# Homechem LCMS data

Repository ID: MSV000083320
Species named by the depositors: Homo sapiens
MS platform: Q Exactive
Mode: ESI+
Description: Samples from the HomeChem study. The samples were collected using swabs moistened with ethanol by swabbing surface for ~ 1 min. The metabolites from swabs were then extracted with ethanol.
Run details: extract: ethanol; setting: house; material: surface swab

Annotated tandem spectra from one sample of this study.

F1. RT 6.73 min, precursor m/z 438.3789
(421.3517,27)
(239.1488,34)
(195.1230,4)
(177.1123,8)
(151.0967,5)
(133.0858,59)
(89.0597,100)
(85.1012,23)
Likely formula C23H48O6 ([M+NH4]+, ion C23H52NO6+). Class: Organooxygen compounds.
Possible structures for C23H48O6 [M+NH4]+ (probability): 2-[2-[2-[2-(2-tridecoxyethoxy)ethoxy]ethoxy]ethoxy]ethanol, CCCCCCCCCCCCCOCCOCCOCCOCCOCCO, p=0.30; not listed, p=0.70
Peaks: 85.1012 = C6H13+; 151.0967 = C6H15O4+; 239.1488 = C10H23O6+; 421.3517 = C23H49O6+ (NH3 lost)

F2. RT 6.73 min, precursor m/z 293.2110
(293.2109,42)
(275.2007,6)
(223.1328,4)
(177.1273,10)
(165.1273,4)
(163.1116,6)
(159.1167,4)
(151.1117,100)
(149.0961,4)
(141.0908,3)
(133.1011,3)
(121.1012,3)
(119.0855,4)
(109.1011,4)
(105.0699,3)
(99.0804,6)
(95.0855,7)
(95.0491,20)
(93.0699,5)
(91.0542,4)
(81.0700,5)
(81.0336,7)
Ion formula C18H29O3+; adduct and structure open.
Peaks: 81.0336 = C5H5O+; 81.0700 = C6H9+; 93.0699 = C7H9+; 95.0491 = C6H7O+; 95.0855 = C7H11+; 99.0804 = C6H11O+; 119.0855 = C9H11+; 151.1117 = C10H15O+; 163.1116 = C11H15O+; 177.1273 = C12H17O+; 275.2007 = C18H27O2+ (H2O lost); 293.2109 = C18H29O3+ (precursor)

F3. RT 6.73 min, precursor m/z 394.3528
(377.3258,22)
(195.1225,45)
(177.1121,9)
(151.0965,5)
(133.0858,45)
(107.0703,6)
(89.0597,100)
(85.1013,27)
Likely formula C21H44O5 ([M+NH4]+, ion C21H48NO5+). Class: Organooxygen compounds.
Possible structures for C21H44O5 [M+NH4]+ (probability): 2-[2-[2-(2-tridecoxyethoxy)ethoxy]ethoxy]ethanol, CCCCCCCCCCCCCOCCOCCOCCOCCO, p=0.13; 2-[2-[2-(2-tridecan-7-yloxyethoxy)ethoxy]ethoxy]ethanol, CCCCCCC(CCCCCC)OCCOCCOCCOCCO, p=0.06; CCCCCCCCCCCC(C)OCCOCCOCCOCCO (in silico), p=0.04; not listed, p=0.77
Peaks: 85.1013 = C6H13+; 107.0703 = C4H11O3+; 151.0965 = C6H15O4+; 195.1225 = C8H19O5+; 377.3258 = C21H45O5+ (NH3 lost)

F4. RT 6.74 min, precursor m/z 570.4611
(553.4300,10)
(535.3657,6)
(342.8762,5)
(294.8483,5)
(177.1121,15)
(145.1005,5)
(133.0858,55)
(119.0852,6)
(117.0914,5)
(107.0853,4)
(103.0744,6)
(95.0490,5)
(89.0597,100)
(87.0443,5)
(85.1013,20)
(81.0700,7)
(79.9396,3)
Likely formula C29H60O9 ([M+NH4]+, ion C29H64NO9+). Class: Organooxygen compounds.
Possible structures for C29H60O9 [M+NH4]+ (probability): CCCCCCCCCCCCCOCCOCCOCCOCCOCCOCCOCCOCCO, p=0.30; CC(C)CCCCCCCCCCOCCOCCOCCOCCOCCOCCOCCOCCO, p=0.07; not listed, p=0.63
Peaks: 81.0700 = C6H9+; 85.1013 = C6H13+; 87.0443 = C4H7O2+; 89.0597 = C4H9O2+; 95.0490 = C6H7O+; 103.0744 = C5H11O2+; 107.0853 = C8H11+; 117.0914 = C6H13O2+; 119.0852 = C9H11+; 133.0858 = C6H13O3+; 145.1005 = C11H13+; 177.1121 = C8H17O4+; 553.4300 = C29H61O9+ (NH3 lost)

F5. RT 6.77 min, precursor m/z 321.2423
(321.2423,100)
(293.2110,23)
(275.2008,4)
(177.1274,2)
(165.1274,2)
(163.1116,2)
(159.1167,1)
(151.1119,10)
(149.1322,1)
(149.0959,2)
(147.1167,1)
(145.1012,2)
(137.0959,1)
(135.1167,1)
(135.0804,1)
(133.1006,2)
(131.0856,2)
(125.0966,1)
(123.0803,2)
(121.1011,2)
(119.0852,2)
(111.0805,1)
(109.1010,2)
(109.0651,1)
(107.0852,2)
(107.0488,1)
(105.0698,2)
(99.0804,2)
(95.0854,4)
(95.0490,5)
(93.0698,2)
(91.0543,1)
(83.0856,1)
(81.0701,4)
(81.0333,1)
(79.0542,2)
Ion formula C20H33O3+; adduct and structure open.
Peaks: 79.0542 = C6H7+; 81.0333 = C5H5O+; 81.0701 = C6H9+; 83.0856 = C6H11+; 91.0543 = C7H7+; 93.0698 = C7H9+; 95.0490 = C6H7O+; 95.0854 = C7H11+; 99.0804 = C6H11O+; 105.0698 = C8H9+; 107.0488 = C7H7O+; 107.0852 = C8H11+; 109.0651 = C7H9O+; 109.1010 = C8H13+; 111.0805 = C7H11O+; 119.0852 = C9H11+; 123.0803 = C8H11O+; 131.0856 = C10H11+; 133.1006 = C10H13+; 135.1167 = C10H15+; 137.0959 = C9H13O+; 145.1012 = C11H13+; 147.1167 = C11H15+; 149.0959 = C10H13O+; 149.1322 = C11H17+; 151.1119 = C10H15O+; 159.1167 = C12H15+; 163.1116 = C11H15O+; 165.1274 = C11H17O+; 177.1274 = C12H17O+; 275.2008 = C18H27O2+ (C2H6O lost); 293.2110 = C18H29O3+ (C2H4 lost); 321.2423 = C20H33O3+ (precursor)

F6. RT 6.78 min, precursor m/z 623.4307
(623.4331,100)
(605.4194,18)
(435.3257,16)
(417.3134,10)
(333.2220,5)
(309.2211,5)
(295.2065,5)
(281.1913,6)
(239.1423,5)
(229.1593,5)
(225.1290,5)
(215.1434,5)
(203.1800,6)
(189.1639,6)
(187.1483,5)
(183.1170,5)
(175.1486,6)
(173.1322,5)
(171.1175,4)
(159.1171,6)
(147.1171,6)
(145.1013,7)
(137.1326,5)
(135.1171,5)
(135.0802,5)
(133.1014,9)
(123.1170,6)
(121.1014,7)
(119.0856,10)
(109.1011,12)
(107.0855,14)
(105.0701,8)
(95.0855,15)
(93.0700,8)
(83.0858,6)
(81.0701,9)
Ion formula C39H59O6+; adduct and structure open.
Peaks: 81.0701 = C6H9+; 83.0858 = C6H11+; 93.0700 = C7H9+; 95.0855 = C7H11+; 105.0701 = C8H9+; 107.0855 = C8H11+; 109.1011 = C8H13+; 119.0856 = C9H11+; 123.1170 = C9H15+; 133.1014 = C10H13+; 135.1171 = C10H15+; 137.1326 = C10H17+; 145.1013 = C11H13+; 147.1171 = C11H15+; 159.1171 = C12H15+; 171.1175 = C13H15+; 173.1322 = C13H17+; 175.1486 = C13H19+; 183.1170 = C14H15+; 187.1483 = C14H19+; 189.1639 = C14H21+; 203.1800 = C15H23+; 215.1434 = C15H19O+; 229.1593 = C16H21O+; 239.1423 = C17H19O+; 281.1913 = C20H25O+; 295.2065 = C21H27O+; 309.2211 = C22H29O+; 333.2220 = C24H29O+; 417.3134 = C30H41O+; 435.3257 = C30H43O2+; 605.4194 = C39H57O5+ (H2O lost); 623.4331 = C39H59O6+ (precursor)

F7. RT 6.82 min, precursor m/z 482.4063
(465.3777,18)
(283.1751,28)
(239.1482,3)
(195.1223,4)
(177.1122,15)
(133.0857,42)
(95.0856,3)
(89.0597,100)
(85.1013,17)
Likely formula C25H52O7 ([M+NH4]+, ion C25H56NO7+). Class: Organooxygen compounds.
Possible structures for C25H52O7 [M+NH4]+ (probability): CCCCCCCCCCCCCOCCOCCOCCOCCOCCOCCO, p=0.30; CC(C)CCCCCCCCCCOCCOCCOCCOCCOCCOCCO, p=0.09; not listed, p=0.61
Peaks: 85.1013 = C6H13+; 283.1751 = C12H27O7+; 465.3777 = C25H53O7+ (NH3 lost)

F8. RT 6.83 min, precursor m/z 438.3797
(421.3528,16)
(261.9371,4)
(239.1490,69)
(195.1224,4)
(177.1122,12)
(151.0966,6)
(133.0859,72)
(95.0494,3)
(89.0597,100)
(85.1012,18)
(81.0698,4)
Likely formula C23H48O6 ([M+NH4]+, ion C23H52NO6+). Class: Organooxygen compounds.
Possible structures for C23H48O6 [M+NH4]+ (probability): 2-[2-[2-[2-(2-tridecoxyethoxy)ethoxy]ethoxy]ethoxy]ethanol, CCCCCCCCCCCCCOCCOCCOCCOCCOCCO, p=0.30; not listed, p=0.70
Peaks: 81.0698 = C6H9+; 85.1012 = C6H13+; 151.0966 = C6H15O4+; 195.1224 = C8H19O5+; 239.1490 = C10H23O6+; 421.3528 = C23H49O6+ (NH3 lost)

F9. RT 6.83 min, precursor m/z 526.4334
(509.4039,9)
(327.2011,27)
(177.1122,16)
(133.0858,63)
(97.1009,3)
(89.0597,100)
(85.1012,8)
Likely formula C27H56O8 ([M+NH4]+, ion C27H60NO8+). Class: Organooxygen compounds.
Possible structures for C27H56O8 [M+NH4]+ (probability): CCCCCCCCCCCCCOCCOCCOCCOCCOCCOCCOCCO, p=0.19; CCCCCCCCCCCC(C)OCCOCCOCCOCCOCCOCCOCCO (in silico), p=0.10; not listed, p=0.71
Peaks: 85.1012 = C6H13+; 327.2011 = C14H31O8+; 509.4039 = C27H57O8+ (NH3 lost)

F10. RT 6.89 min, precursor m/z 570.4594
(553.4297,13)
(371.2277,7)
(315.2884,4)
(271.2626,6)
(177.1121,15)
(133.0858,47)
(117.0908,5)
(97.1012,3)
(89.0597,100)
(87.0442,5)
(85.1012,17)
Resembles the [M+NH4]+ spectrum of Polidocanol (CCCCCCCCCCCCOCCOCCOCCOCCOCCOCCOCCOCCOCCO, m/z 600.4681); the precursor differs by -CH2O. Likely C29H60O9, observed as [M+NH4]+. Treat the relationship as a lead only.
Peaks: 85.1012 = C6H13+; 87.0442 = C4H7O2+; 89.0597 = C4H9O2+; 97.1012 = C7H13+; 117.0908 = C6H13O2+; 133.0858 = C6H13O3+; 177.1121 = C8H17O4+; 271.2626 = C17H35O2+; 371.2277 = C16H35O9+; 553.4297 = C29H61O9+ (NH3 lost)

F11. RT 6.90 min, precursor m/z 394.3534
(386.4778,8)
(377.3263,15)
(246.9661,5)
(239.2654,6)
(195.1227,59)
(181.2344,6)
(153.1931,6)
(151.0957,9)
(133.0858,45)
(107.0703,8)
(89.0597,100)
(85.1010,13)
Likely formula C21H44O5 ([M+NH4]+, ion C21H48NO5+). Class: Organooxygen compounds.
Possible structures for C21H44O5 [M+NH4]+ (probability): 2-[2-[2-(2-tridecoxyethoxy)ethoxy]ethoxy]ethanol, CCCCCCCCCCCCCOCCOCCOCCOCCO, p=0.13; 2-[2-[2-(2-tridecan-7-yloxyethoxy)ethoxy]ethoxy]ethanol, CCCCCCC(CCCCCC)OCCOCCOCCOCCO, p=0.06; CCCCCCCCCCCC(C)OCCOCCOCCOCCO (in silico), p=0.04; not listed, p=0.77
Peaks: 85.1010 = C6H13+; 107.0703 = C4H11O3+; 151.0957 = C6H15O4+; 195.1227 = C8H19O5+; 377.3263 = C21H45O5+ (NH3 lost)

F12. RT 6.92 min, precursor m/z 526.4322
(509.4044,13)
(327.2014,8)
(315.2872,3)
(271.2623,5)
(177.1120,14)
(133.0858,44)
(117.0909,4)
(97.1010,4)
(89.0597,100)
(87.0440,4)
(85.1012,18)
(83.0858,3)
Likely formula C27H56O8 ([M+NH4]+, ion C27H60NO8+). Class: Organooxygen compounds.
Possible structures for C27H56O8 [M+NH4]+ (probability): CCCCCCCCCCCCCOCCOCCOCCOCCOCCOCCOCCO, p=0.19; CCCCCCCCCCCC(C)OCCOCCOCCOCCOCCOCCOCCO (in silico), p=0.10; not listed, p=0.71
Peaks: 85.1012 = C6H13+; 97.1010 = C7H13+; 271.2623 = C17H35O2+; 327.2014 = C14H31O8+; 509.4044 = C27H57O8+ (NH3 lost)

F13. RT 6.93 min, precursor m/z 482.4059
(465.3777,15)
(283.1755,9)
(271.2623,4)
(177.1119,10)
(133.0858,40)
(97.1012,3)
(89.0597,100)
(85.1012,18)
Likely formula C25H52O7 ([M+NH4]+, ion C25H56NO7+). Class: Organooxygen compounds.
Possible structures for C25H52O7 [M+NH4]+ (probability): CCCCCCCCCCCCCOCCOCCOCCOCCOCCOCCO, p=0.30; CC(C)CCCCCCCCCCOCCOCCOCCOCCOCCOCCO, p=0.09; not listed, p=0.61
Peaks: 85.1012 = C6H13+; 283.1755 = C12H27O7+; 465.3777 = C25H53O7+ (NH3 lost)

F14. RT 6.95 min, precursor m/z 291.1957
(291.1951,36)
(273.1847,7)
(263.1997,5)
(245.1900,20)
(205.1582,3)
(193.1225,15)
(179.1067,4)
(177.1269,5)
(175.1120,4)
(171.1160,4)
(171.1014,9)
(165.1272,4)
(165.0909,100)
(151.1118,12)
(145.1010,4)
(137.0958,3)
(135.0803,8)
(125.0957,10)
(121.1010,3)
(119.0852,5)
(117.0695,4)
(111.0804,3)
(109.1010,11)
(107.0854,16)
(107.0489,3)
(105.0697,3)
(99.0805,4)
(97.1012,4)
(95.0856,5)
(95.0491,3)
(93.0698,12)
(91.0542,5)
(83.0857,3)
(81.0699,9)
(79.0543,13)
Ion formula C18H27O3+; adduct and structure open.
Peaks: 79.0543 = C6H7+; 81.0699 = C6H9+; 91.0542 = C7H7+; 93.0698 = C7H9+; 95.0856 = C7H11+; 99.0805 = C6H11O+; 107.0854 = C8H11+; 109.1010 = C8H13+; 117.0695 = C9H9+; 119.0852 = C9H11+; 151.1118 = C10H15O+; 165.0909 = C10H13O2+; 165.1272 = C11H17O+; 171.1014 = C9H15O3+; 175.1120 = C12H15O+; 177.1269 = C12H17O+; 193.1225 = C12H17O2+ (C6H10O lost); 245.1900 = C17H25O+ (CH2O2 lost); 263.1997 = C17H27O2+ (CO lost); 273.1847 = C18H25O2+ (H2O lost); 291.1951 = C18H27O3+ (precursor)

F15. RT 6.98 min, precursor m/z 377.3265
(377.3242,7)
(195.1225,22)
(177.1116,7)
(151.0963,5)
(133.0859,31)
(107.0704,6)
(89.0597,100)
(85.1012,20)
Ion formula C21H45O5+; adduct and structure open. Class: Organooxygen compounds.
Peaks: 85.1012 = C6H13+; 107.0704 = C4H11O3+; 151.0963 = C6H15O4+; 195.1225 = C8H19O5+; 377.3242 = C21H45O5+ (precursor)

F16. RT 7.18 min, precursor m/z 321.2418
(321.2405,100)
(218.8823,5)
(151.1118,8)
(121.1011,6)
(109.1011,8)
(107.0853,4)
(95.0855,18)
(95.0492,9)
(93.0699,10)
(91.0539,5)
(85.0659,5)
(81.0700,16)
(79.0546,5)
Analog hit: FA 18:2;O methyl ester | [M+H-H2O]+ | delta +27.9949 | +CO. Ion formula C20H33O3+. The link is tentative.
Peaks: 79.0546 = C6H7+; 81.0700 = C6H9+; 91.0539 = C7H7+; 93.0699 = C7H9+; 95.0492 = C6H7O+; 95.0855 = C7H11+; 107.0853 = C8H11+; 109.1011 = C8H13+; 151.1118 = C10H15O+; 321.2405 = C20H33O3+ (precursor)

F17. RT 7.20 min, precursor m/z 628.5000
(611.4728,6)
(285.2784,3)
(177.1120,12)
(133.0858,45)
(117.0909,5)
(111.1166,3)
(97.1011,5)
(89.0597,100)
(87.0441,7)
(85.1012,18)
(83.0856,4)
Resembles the [M+NH4]+ spectrum of Polidocanol (CCCCCCCCCCCCOCCOCCOCCOCCOCCOCCOCCOCCOCCO, m/z 600.4681); the precursor differs by +C2H4. Likely C32H66O10, observed as [M+NH4]+. Probably C2H4 more (chain two carbons longer, or two methyls); the site is not known. The formula is firmer than the structure.
Peaks: 83.0856 = C6H11+; 85.1012 = C6H13+; 87.0441 = C4H7O2+; 89.0597 = C4H9O2+; 97.1011 = C7H13+; 111.1166 = C8H15+; 117.0909 = C6H13O2+; 133.0858 = C6H13O3+; 177.1120 = C8H17O4+; 285.2784 = C18H37O2+; 611.4728 = C32H67O10+ (NH3 lost)

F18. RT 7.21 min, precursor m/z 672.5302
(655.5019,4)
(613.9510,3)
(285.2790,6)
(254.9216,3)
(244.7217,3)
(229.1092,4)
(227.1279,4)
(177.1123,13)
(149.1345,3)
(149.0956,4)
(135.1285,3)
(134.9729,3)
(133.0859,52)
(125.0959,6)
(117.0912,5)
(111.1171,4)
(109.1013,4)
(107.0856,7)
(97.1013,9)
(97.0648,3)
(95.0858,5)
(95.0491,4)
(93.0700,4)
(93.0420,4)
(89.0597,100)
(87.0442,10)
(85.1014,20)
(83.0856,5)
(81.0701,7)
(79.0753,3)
Likely formula C34H70O11 ([M+NH4]+, ion C34H74NO11+). Class: Organooxygen compounds.
Possible structures for C34H70O11 [M+NH4]+ (probability): CCCCCCCCCCCCCCOCCOCCOCCOCCOCCOCCOCCOCCOCCOCCO, p=0.50; not listed, p=0.50
Peaks: 81.0701 = C6H9+; 83.0856 = C6H11+; 85.1014 = C6H13+; 87.0442 = C4H7O2+; 89.0597 = C4H9O2+; 93.0700 = C7H9+; 95.0858 = C7H11+; 97.1013 = C7H13+; 107.0856 = C8H11+; 109.1013 = C8H13+; 111.1171 = C8H15+; 117.0912 = C6H13O2+; 133.0859 = C6H13O3+; 177.1123 = C8H17O4+; 285.2790 = C18H37O2+; 655.5019 = C34H71O11+ (NH3 lost)
